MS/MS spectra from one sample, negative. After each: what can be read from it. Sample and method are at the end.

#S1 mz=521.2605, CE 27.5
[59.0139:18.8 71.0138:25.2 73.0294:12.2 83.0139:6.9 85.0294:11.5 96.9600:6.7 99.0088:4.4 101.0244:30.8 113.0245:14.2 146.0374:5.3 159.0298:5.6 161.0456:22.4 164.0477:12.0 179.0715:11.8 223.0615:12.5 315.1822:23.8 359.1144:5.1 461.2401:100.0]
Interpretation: Ion formula C24H41O12-; adduct and structure open.
Peak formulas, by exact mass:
59.0139 C2H3O2-
71.0138 C3H3O2-
73.0294 C3H5O2-
83.0139 C4H3O2-
85.0294 C4H5O2-
99.0088 C4H3O3-
101.0244 C4H5O3-
113.0245 C5H5O3-
159.0298 C6H7O5-
161.0456 C6H9O5-
164.0477 C9H8O3-•
179.0715 C10H11O3-
223.0615 C11H11O5-
315.1822 C16H27O6-
461.2401 C22H37O10-

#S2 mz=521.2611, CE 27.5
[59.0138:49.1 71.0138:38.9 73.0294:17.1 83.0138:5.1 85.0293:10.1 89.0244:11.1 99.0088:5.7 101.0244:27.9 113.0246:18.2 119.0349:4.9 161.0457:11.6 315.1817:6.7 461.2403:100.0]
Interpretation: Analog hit: a known compound | CC1=CCC(C(C)(C)OC2OC(COC3OC(C)C(O)C(O)C3O)C(O)C(O)C2O)CC1 | [M+HCOO]- | delta +14.0157 | +CH2. So [M+HCOO]- of C23H40O10. Suggests one more CH2 (methylated form or homolog). The scaffold is a hypothesis.
Peak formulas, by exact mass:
59.0138 C2H3O2-
71.0138 C3H3O2-
73.0294 C3H5O2-
83.0138 C4H3O2-
85.0293 C4H5O2-
89.0244 C3H5O3-
99.0088 C4H3O3-
101.0244 C4H5O3-
113.0246 C5H5O3-
119.0349 C4H7O4-
161.0457 C6H9O5-
315.1817 C16H27O6-
461.2403 C22H37O10-

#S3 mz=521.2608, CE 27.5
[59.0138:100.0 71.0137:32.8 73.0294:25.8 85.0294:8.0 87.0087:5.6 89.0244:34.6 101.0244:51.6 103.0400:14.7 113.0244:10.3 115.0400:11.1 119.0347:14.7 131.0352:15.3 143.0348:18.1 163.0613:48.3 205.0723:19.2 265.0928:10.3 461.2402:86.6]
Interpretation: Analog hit: a known compound | CC(C)=CCCC(C)=CCOC1OC(COC2OCC(O)(CO)C2O)C(O)C(O)C1O | [M+CH3COO]- | delta +14.0157 | +CH2. That gives C22H38O10 ([M+CH3COO]-). Most simply one more CH2 (methylated form or homolog), position undetermined. The scaffold is a hypothesis. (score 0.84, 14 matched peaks).
Peak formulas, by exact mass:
59.0138 C2H3O2-
71.0137 C3H3O2-
73.0294 C3H5O2-
85.0294 C4H5O2-
89.0244 C3H5O3-
101.0244 C4H5O3-
103.0400 C4H7O3-
113.0244 C5H5O3-
115.0400 C5H7O3-
119.0347 C4H7O4-
131.0352 C5H7O4-
143.0348 C6H7O4-
163.0613 C6H11O5-
205.0723 C8H13O6-
265.0928 C10H17O8-
461.2402 C22H37O10-

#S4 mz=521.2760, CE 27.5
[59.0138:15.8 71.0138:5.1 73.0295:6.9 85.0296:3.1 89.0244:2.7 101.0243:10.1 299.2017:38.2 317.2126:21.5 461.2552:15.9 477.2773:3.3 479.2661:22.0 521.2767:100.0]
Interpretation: Ion formula C28H41O9-; adduct and structure open. Class: Prenol lipids.
Peak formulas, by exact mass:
59.0138 C2H3O2-
71.0138 C3H3O2-
73.0295 C3H5O2-
85.0296 C4H5O2-
89.0244 C3H5O3-
101.0243 C4H5O3-
299.2017 C20H27O2-
317.2126 C20H29O3-
461.2552 C26H37O7-
479.2661 C26H39O8-
521.2767 C28H41O9- (precursor)

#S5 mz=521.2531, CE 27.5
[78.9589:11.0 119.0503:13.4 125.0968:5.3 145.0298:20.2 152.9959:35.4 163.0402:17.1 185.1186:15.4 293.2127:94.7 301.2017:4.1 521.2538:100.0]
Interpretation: No annotation.

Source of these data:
Source given for the study: Coptis chinensis
Instrument: Q Exactive
Project: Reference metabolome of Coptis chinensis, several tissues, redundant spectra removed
